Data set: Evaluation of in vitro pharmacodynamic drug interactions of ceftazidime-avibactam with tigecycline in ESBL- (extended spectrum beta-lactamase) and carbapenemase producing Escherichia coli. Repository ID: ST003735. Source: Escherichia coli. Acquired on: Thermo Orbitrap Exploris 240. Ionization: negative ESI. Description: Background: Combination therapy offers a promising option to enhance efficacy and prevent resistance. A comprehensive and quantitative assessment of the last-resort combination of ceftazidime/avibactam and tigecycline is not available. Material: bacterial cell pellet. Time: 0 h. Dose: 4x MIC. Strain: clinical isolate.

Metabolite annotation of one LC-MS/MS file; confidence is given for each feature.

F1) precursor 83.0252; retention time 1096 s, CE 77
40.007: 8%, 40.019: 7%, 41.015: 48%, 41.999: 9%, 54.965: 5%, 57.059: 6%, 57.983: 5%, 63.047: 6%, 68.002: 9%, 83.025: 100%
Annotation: C3H3N2O-; most likely C3H4N2O as [M-H]-. No structure assigned. Confidence 0.96.
Peaks: 83.025: C3H3N2O- precursor; 68.002: C2N2O-•; 41.999: CNO- (loss of C2H3N); 40.019: C2H2N- (loss of HNCO)
Possible structures for C3H4N2O [M-H]- (probability): N-cyanoacetamide, CC(=O)NC#N, p=30%; not listed, p=70%

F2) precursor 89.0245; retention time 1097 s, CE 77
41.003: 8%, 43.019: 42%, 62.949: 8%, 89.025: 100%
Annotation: Composition C3H5O3-; not identified further. Confidence 1.00.
Peaks: 89.025: C3H5O3- precursor; 43.019: C2H3O- (loss of CH2O2); 41.003: C2HO- (loss of CH4O2)

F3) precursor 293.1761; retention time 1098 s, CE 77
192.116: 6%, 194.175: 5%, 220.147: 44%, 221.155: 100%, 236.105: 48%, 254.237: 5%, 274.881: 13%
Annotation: The ion is best explained as C17H25O4-.
Peaks: 236.105: C13H16O4-•; 221.155: C14H21O2- (loss of C3H4O2); 220.147: C14H20O2-•
